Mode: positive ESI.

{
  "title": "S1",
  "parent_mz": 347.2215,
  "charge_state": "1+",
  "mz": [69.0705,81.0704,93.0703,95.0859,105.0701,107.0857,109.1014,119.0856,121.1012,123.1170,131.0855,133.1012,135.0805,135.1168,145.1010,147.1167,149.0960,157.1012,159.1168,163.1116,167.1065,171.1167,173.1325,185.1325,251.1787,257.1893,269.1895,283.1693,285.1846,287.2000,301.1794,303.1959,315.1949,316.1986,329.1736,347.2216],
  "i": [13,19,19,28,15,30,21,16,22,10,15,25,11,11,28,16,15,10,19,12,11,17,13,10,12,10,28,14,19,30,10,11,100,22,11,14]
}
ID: Composition C21H31O4+; not identified further. (p = 1.00). It comes off at 482 s.
Fragment ions: 347.2216 C21H31O4+ (precursor); 315.1949 C20H27O3+; 303.1959 C19H27O3+; 301.1794 C19H25O3+; 287.2000 C19H27O2+; 285.1846 C19H25O2+; 283.1693 C19H23O2+; 269.1895 C19H25O+; 257.1893 C18H25O+; 251.1787 C19H23+; 185.1325 C14H17+; 167.1065 C10H15O2+; 163.1116 C11H15O+; 135.0805 C9H11O+; 123.1170 C9H15+; 119.0856 C9H11+; 109.1014 C8H13+; 107.0857 C8H11+; 105.0701 C8H9+; 95.0859 C7H11+; 93.0703 C7H9+; 81.0704 C6H9+; 69.0705 C5H9+

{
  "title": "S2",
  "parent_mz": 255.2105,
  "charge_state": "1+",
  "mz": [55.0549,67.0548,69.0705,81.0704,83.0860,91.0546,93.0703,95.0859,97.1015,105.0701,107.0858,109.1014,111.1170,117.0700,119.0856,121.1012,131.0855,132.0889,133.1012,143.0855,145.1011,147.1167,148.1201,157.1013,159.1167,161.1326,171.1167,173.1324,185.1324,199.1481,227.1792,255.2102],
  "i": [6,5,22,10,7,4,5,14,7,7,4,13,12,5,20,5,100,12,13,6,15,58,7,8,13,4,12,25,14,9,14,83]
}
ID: Composition C19H27+; not identified further. (p = 1.00). It comes off at 483 s.
Fragment ions: 255.2102 C19H27+ (precursor); 227.1792 C17H23+; 199.1481 C15H19+; 185.1324 C14H17+; 161.1326 C12H17+; 143.0855 C11H11+; 119.0856 C9H11+; 117.0700 C9H9+; 111.1170 C8H15+; 109.1014 C8H13+; 107.0858 C8H11+; 105.0701 C8H9+; 97.1015 C7H13+; 95.0859 C7H11+; 93.0703 C7H9+; 91.0546 C7H7+; 83.0860 C6H11+; 81.0704 C6H9+; 69.0705 C5H9+; 67.0548 C5H7+; 55.0549 C4H7+

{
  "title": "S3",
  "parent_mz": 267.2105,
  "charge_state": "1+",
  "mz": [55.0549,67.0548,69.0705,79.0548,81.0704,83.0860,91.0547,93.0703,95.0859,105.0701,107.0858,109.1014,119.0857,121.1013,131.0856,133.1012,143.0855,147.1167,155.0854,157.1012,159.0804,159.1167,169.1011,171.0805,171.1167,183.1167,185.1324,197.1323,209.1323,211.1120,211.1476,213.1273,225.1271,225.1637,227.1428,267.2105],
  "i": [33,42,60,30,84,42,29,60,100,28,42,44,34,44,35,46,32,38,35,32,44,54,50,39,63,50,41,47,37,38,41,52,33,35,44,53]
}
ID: Composition C20H27+; not identified further. (p = 1.00). It comes off at 484 s.
Fragment ions: 267.2105 C20H27+ (precursor); 225.1637 C17H21+; 211.1476 C16H19+; 209.1323 C16H17+; 197.1323 C15H17+; 185.1324 C14H17+; 183.1167 C14H15+; 169.1011 C13H13+; 155.0854 C12H11+; 143.0855 C11H11+; 119.0857 C9H11+; 109.1014 C8H13+; 107.0858 C8H11+; 105.0701 C8H9+; 95.0859 C7H11+; 93.0703 C7H9+; 91.0547 C7H7+; 83.0860 C6H11+; 81.0704 C6H9+; 79.0548 C6H7+; 69.0705 C5H9+; 67.0548 C5H7+; 55.0549 C4H7+

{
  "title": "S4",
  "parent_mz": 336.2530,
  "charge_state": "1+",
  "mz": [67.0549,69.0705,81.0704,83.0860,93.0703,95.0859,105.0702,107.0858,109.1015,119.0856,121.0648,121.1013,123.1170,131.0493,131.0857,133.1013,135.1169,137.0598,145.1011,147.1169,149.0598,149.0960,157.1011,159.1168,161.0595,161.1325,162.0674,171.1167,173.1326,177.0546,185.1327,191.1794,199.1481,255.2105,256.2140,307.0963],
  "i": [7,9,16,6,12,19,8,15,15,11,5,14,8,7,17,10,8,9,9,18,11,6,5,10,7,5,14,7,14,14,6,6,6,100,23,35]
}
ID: Likely formula C20H30O3 ([M+NH4]+, ion C20H34NO3+). (p = 0.98). It comes off at 484 s.
Fragment ions: 255.2105 C19H27+; 191.1794 C14H23+; 177.0546 C10H9O3+; 162.0674 C10H10O2+•; 161.1325 C12H17+; 161.0595 C10H9O2+; 149.0598 C9H9O2+; 137.0598 C8H9O2+; 131.0493 C9H7O+; 123.1170 C9H15+; 121.0648 C8H9O+; 119.0856 C9H11+; 109.1015 C8H13+; 107.0858 C8H11+; 105.0702 C8H9+; 95.0859 C7H11+; 93.0703 C7H9+; 83.0860 C6H11+; 81.0704 C6H9+; 69.0705 C5H9+; 67.0549 C5H7+

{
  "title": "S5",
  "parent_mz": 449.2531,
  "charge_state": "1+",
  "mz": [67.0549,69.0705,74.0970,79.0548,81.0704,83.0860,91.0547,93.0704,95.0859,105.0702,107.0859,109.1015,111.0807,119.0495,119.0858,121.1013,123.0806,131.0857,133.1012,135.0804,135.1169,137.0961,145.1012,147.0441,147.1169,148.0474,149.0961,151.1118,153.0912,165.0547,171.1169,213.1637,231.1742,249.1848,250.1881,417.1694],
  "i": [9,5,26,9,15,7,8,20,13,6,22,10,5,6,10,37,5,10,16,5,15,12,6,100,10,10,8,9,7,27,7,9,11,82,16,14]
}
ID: Likely formula C25H36O7 ([M+H]+, ion C25H37O7+). (p = 0.92). It comes off at 486 s.
Fragment ions: 249.1848 C16H25O2+; 231.1742 C16H23O+; 213.1637 C16H21+; 165.0547 C9H9O3+; 153.0912 C9H13O2+; 151.1118 C10H15O+; 147.0441 C9H7O2+; 137.0961 C9H13O+; 135.0804 C9H11O+; 123.0806 C8H11O+; 119.0858 C9H11+; 119.0495 C8H7O+; 111.0807 C7H11O+; 109.1015 C8H13+; 107.0859 C8H11+; 105.0702 C8H9+; 95.0859 C7H11+; 93.0704 C7H9+; 91.0547 C7H7+; 83.0860 C6H11+; 81.0704 C6H9+; 79.0548 C6H7+; 69.0705 C5H9+; 67.0549 C5H7+

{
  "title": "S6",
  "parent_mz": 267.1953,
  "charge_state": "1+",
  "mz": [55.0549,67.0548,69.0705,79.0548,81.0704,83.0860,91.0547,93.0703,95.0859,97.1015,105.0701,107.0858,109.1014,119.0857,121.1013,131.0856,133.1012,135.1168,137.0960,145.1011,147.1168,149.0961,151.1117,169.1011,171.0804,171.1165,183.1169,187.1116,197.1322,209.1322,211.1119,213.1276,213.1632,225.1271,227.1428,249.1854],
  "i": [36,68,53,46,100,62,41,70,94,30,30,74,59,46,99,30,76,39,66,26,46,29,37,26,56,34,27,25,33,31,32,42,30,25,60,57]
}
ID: Composition C16H27O3+; not identified further. (p = 0.99). It comes off at 486 s.
Fragment ions: 249.1854 C16H25O2+; 213.1632 C16H21+; 197.1322 C15H17+; 187.1116 C13H15O+; 183.1169 C14H15+; 169.1011 C13H13+; 151.1117 C10H15O+; 137.0960 C9H13O+; 119.0857 C9H11+; 109.1014 C8H13+; 107.0858 C8H11+; 105.0701 C8H9+; 97.1015 C7H13+; 95.0859 C7H11+; 93.0703 C7H9+; 91.0547 C7H7+; 83.0860 C6H11+; 81.0704 C6H9+; 79.0548 C6H7+; 69.0705 C5H9+; 67.0548 C5H7+; 55.0549 C4H7+

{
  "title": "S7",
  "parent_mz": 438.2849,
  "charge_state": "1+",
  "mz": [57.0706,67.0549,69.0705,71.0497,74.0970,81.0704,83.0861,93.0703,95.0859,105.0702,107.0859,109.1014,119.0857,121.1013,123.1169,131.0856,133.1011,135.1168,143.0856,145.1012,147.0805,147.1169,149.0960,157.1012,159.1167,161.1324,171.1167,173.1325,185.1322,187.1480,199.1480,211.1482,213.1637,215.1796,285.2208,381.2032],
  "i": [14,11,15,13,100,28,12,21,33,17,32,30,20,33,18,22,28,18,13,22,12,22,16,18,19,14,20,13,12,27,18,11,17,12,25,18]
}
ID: Composition C24H40NO6+; not identified further. (p = 0.99). It comes off at 487 s.
Fragment ions: 285.2208 C20H29O+; 215.1796 C16H23+; 213.1637 C16H21+; 211.1482 C16H19+; 199.1480 C15H19+; 187.1480 C14H19+; 185.1322 C14H17+; 161.1324 C12H17+; 143.0856 C11H11+; 123.1169 C9H15+; 119.0857 C9H11+; 109.1014 C8H13+; 107.0859 C8H11+; 105.0702 C8H9+; 95.0859 C7H11+; 93.0703 C7H9+; 83.0861 C6H11+; 81.0704 C6H9+; 71.0497 C4H7O+; 69.0705 C5H9+; 67.0549 C5H7+; 57.0706 C4H9+

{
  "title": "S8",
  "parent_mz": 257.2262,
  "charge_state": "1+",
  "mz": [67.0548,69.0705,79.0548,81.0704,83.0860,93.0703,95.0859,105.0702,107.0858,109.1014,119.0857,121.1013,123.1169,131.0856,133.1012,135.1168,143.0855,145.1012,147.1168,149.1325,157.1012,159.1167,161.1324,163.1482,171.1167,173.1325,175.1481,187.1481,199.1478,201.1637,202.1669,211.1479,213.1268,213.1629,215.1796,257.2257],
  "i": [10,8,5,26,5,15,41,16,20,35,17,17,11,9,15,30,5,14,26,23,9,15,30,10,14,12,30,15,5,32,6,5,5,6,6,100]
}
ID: Composition C19H29+; not identified further. (p = 1.00). It comes off at 489 s.
Fragment ions: 257.2257 C19H29+ (precursor); 215.1796 C16H23+; 201.1637 C15H21+; 199.1478 C15H19+; 187.1481 C14H19+; 175.1481 C13H19+; 163.1482 C12H19+; 161.1324 C12H17+; 149.1325 C11H17+; 143.0855 C11H11+; 123.1169 C9H15+; 119.0857 C9H11+; 109.1014 C8H13+; 107.0858 C8H11+; 105.0702 C8H9+; 95.0859 C7H11+; 93.0703 C7H9+; 83.0860 C6H11+; 81.0704 C6H9+; 79.0548 C6H7+; 69.0705 C5H9+; 67.0548 C5H7+

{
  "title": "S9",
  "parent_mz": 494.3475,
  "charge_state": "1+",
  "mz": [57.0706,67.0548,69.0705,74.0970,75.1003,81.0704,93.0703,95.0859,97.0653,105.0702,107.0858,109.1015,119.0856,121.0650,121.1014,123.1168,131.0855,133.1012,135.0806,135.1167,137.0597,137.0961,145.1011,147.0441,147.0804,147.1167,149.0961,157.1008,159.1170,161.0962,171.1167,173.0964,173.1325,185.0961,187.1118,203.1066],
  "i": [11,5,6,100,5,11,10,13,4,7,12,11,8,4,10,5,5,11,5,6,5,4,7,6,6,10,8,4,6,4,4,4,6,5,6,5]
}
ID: Composition C28H48NO6+; not identified further. (p = 0.98). It comes off at 489 s.
Fragment ions: 203.1066 C13H15O2+; 187.1118 C13H15O+; 185.0961 C13H13O+; 173.0964 C12H13O+; 161.0962 C11H13O+; 147.0441 C9H7O2+; 137.0961 C9H13O+; 137.0597 C8H9O2+; 135.0806 C9H11O+; 123.1168 C9H15+; 121.0650 C8H9O+; 119.0856 C9H11+; 109.1015 C8H13+; 107.0858 C8H11+; 105.0702 C8H9+; 97.0653 C6H9O+; 95.0859 C7H11+; 93.0703 C7H9+; 81.0704 C6H9+; 69.0705 C5H9+; 67.0548 C5H7+; 57.0706 C4H9+

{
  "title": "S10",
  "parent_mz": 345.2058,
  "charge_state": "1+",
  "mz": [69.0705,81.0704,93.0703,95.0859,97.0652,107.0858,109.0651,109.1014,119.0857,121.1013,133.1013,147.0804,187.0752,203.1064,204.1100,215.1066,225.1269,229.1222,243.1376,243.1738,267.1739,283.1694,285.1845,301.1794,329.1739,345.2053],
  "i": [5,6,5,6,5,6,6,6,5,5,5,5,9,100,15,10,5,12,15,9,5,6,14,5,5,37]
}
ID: Likely formula C21H28O4 ([M+H]+, ion C21H29O4+). Likely class: Prenol lipids. (p = 0.95). It comes off at 490 s.
Fragment ions: 345.2053 C21H29O4+ (precursor); 301.1794 C19H25O3+; 285.1845 C19H25O2+; 283.1694 C19H23O2+; 267.1739 C19H23O+; 243.1738 C17H23O+; 243.1376 C16H19O2+; 229.1222 C15H17O2+; 225.1269 C16H17O+; 215.1066 C14H15O2+; 203.1064 C13H15O2+; 187.0752 C12H11O2+; 119.0857 C9H11+; 109.1014 C8H13+; 109.0651 C7H9O+; 107.0858 C8H11+; 97.0652 C6H9O+; 95.0859 C7H11+; 93.0703 C7H9+; 81.0704 C6H9+; 69.0705 C5H9+

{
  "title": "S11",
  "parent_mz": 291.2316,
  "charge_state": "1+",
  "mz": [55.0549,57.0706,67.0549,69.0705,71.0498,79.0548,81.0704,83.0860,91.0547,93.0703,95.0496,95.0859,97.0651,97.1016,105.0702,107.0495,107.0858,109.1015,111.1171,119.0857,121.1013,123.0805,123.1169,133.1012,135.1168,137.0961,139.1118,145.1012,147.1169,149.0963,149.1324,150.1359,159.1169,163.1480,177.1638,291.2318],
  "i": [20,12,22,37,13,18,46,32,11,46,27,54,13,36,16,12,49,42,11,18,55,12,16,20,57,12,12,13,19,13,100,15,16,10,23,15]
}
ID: Composition C19H31O2+; not identified further. (p = 1.00). It comes off at 491 s.
Fragment ions: 291.2318 C19H31O2+ (precursor); 177.1638 C13H21+; 163.1480 C12H19+; 149.1324 C11H17+; 139.1118 C9H15O+; 137.0961 C9H13O+; 123.1169 C9H15+; 123.0805 C8H11O+; 119.0857 C9H11+; 111.1171 C8H15+; 109.1015 C8H13+; 107.0858 C8H11+; 107.0495 C7H7O+; 105.0702 C8H9+; 97.1016 C7H13+; 97.0651 C6H9O+; 95.0859 C7H11+; 95.0496 C6H7O+; 93.0703 C7H9+; 91.0547 C7H7+; 83.0860 C6H11+; 81.0704 C6H9+; 79.0548 C6H7+; 71.0498 C4H7O+; 69.0705 C5H9+; 67.0549 C5H7+; 57.0706 C4H9+; 55.0549 C4H7+

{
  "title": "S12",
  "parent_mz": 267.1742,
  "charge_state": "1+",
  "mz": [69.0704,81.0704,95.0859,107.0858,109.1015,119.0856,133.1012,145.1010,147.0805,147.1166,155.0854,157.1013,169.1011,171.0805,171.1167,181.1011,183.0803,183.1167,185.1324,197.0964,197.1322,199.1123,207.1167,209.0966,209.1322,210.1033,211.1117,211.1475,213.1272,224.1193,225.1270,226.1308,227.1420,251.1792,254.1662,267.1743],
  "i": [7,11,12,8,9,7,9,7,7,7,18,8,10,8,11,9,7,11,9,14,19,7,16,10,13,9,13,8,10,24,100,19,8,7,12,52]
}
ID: Composition C19H23O+; not identified further. (p = 1.00). It comes off at 492 s.
Fragment ions: 267.1743 C19H23O+ (precursor); 254.1662 C18H22O+•; 225.1270 C16H17O+; 224.1193 C16H16O+•; 213.1272 C15H17O+; 211.1475 C16H19+; 211.1117 C15H15O+; 209.1322 C16H17+; 209.0966 C15H13O+; 207.1167 C16H15+; 199.1123 C14H15O+; 197.1322 C15H17+; 197.0964 C14H13O+; 185.1324 C14H17+; 183.1167 C14H15+; 183.0803 C13H11O+; 181.1011 C14H13+; 171.0805 C12H11O+; 169.1011 C13H13+; 155.0854 C12H11+; 119.0856 C9H11+; 109.1015 C8H13+; 107.0858 C8H11+; 95.0859 C7H11+; 81.0704 C6H9+; 69.0704 C5H9+

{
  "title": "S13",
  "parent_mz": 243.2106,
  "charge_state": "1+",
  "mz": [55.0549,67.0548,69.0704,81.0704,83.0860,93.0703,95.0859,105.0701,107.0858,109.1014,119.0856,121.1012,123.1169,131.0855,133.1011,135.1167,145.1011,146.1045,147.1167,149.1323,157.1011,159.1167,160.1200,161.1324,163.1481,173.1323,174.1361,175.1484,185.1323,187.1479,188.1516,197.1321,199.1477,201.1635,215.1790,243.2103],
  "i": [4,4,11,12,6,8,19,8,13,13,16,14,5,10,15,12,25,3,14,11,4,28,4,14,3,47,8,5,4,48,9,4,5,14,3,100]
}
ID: Composition C18H27+; not identified further. (p = 1.00). It comes off at 493 s.
Fragment ions: 243.2103 C18H27+ (precursor); 215.1790 C16H23+; 201.1635 C15H21+; 199.1477 C15H19+; 187.1479 C14H19+; 185.1323 C14H17+; 175.1484 C13H19+; 163.1481 C12H19+; 161.1324 C12H17+; 149.1323 C11H17+; 123.1169 C9H15+; 119.0856 C9H11+; 109.1014 C8H13+; 107.0858 C8H11+; 105.0701 C8H9+; 95.0859 C7H11+; 93.0703 C7H9+; 83.0860 C6H11+; 81.0704 C6H9+; 69.0704 C5H9+; 67.0548 C5H7+; 55.0549 C4H7+

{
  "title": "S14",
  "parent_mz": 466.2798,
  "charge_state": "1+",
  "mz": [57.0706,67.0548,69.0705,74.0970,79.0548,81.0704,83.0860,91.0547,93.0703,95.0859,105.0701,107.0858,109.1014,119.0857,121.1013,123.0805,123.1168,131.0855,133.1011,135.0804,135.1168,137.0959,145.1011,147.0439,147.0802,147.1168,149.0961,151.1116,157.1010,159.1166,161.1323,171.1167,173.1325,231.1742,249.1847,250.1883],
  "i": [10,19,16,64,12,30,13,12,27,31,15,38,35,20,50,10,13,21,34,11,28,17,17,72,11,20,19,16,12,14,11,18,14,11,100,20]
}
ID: Composition C25H40NO7+; not identified further. (p = 0.97). It comes off at 494 s.
Fragment ions: 249.1847 C16H25O2+; 231.1742 C16H23O+; 161.1323 C12H17+; 151.1116 C10H15O+; 147.0439 C9H7O2+; 137.0959 C9H13O+; 135.0804 C9H11O+; 123.1168 C9H15+; 123.0805 C8H11O+; 119.0857 C9H11+; 109.1014 C8H13+; 107.0858 C8H11+; 105.0701 C8H9+; 95.0859 C7H11+; 93.0703 C7H9+; 91.0547 C7H7+; 83.0860 C6H11+; 81.0704 C6H9+; 79.0548 C6H7+; 69.0705 C5H9+; 67.0548 C5H7+; 57.0706 C4H9+

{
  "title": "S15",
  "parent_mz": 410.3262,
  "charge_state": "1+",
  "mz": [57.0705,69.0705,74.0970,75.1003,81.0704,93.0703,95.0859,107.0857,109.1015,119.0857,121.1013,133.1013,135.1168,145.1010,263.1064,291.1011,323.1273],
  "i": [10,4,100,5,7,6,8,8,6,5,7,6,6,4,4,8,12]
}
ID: Composition C24H44NO4+; not identified further. (p = 0.97). It comes off at 495 s.
Fragment ions: 119.0857 C9H11+; 109.1015 C8H13+; 107.0857 C8H11+; 95.0859 C7H11+; 93.0703 C7H9+; 81.0704 C6H9+; 69.0705 C5H9+; 57.0705 C4H9+

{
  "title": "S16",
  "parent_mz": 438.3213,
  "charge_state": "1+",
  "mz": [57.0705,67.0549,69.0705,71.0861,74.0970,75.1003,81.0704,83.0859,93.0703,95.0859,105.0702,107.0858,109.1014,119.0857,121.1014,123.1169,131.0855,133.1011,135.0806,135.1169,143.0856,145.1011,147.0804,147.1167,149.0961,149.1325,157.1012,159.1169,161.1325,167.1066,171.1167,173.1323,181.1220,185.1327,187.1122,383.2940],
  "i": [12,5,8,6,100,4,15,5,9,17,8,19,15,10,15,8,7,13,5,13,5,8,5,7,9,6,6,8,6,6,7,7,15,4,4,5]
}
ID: Composition C25H44NO5+; not identified further. (p = 0.98). It comes off at 496 s.
Fragment ions: 187.1122 C13H15O+; 185.1327 C14H17+; 181.1220 C11H17O2+; 167.1066 C10H15O2+; 161.1325 C12H17+; 149.1325 C11H17+; 143.0856 C11H11+; 135.0806 C9H11O+; 123.1169 C9H15+; 119.0857 C9H11+; 109.1014 C8H13+; 107.0858 C8H11+; 105.0702 C8H9+; 95.0859 C7H11+; 93.0703 C7H9+; 83.0859 C6H11+; 81.0704 C6H9+; 71.0861 C5H11+; 69.0705 C5H9+; 67.0549 C5H7+; 57.0705 C4H9+

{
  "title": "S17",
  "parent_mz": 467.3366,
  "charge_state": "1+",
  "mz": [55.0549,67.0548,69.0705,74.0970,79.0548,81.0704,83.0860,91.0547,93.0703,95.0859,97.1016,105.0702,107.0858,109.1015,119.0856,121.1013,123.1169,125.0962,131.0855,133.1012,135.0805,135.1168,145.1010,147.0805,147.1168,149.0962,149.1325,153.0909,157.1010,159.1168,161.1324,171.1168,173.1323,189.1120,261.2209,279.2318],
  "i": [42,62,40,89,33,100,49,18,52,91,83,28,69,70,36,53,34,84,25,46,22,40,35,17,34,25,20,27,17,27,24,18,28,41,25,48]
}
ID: Composition C27H47O6+; not identified further. Likely class: Fatty Acyls. (p = 0.97). It comes off at 499 s.
Fragment ions: 279.2318 C18H31O2+; 261.2209 C18H29O+; 189.1120 C9H17O4+; 161.1324 C12H17+; 153.0909 C9H13O2+; 149.1325 C11H17+; 135.0805 C9H11O+; 125.0962 C8H13O+; 123.1169 C9H15+; 119.0856 C9H11+; 109.1015 C8H13+; 107.0858 C8H11+; 105.0702 C8H9+; 97.1016 C7H13+; 95.0859 C7H11+; 93.0703 C7H9+; 91.0547 C7H7+; 83.0860 C6H11+; 81.0704 C6H9+; 79.0548 C6H7+; 69.0705 C5H9+; 67.0548 C5H7+; 55.0549 C4H7+

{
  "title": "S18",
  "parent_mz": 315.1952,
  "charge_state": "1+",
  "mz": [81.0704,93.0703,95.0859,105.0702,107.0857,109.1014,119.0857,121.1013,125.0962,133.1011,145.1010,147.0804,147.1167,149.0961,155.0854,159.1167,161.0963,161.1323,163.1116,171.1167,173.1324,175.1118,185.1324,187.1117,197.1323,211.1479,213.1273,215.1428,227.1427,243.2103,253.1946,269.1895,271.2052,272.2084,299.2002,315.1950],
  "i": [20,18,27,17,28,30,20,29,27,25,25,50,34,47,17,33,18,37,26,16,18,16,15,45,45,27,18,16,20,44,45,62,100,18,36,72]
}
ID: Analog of 9-hydroxy-1,4a-dimethyl-7-propan-2-yl-2,3,4,9,10,10a-hexahydrophenanthrene-1-carboxylic acid (CC(C)c1ccc2c(c1)C(O)CC1C(C)(C(=O)O)CCCC21C); mass difference -2.0157, -H2. 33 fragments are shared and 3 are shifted. That gives C20H26O3 ([M+H]+). The scaffold is a hypothesis. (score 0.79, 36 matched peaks). It comes off at 499 s.
Fragment ions: 315.1950 C20H27O3+ (precursor); 271.2052 C19H27O+; 269.1895 C19H25O+; 253.1946 C19H25+; 215.1428 C15H19O+; 213.1273 C15H17O+; 211.1479 C16H19+; 197.1323 C15H17+; 187.1117 C13H15O+; 185.1324 C14H17+; 175.1118 C12H15O+; 163.1116 C11H15O+; 161.1323 C12H17+; 161.0963 C11H13O+; 155.0854 C12H11+; 119.0857 C9H11+; 109.1014 C8H13+; 107.0857 C8H11+; 105.0702 C8H9+; 95.0859 C7H11+; 93.0703 C7H9+; 81.0704 C6H9+

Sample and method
Source given for the study: environmental samples
MS platform: Q Exactive HF
Preparation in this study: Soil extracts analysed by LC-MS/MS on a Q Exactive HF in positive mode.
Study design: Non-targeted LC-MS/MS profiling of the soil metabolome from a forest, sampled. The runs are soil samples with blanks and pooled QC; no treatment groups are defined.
Method: positive mode LC-MS/MS, Q Exactive HF
Material: forest soil
Setting: forest
Data set: Tuebingen Forest Soil Meta-Metabolome
Repository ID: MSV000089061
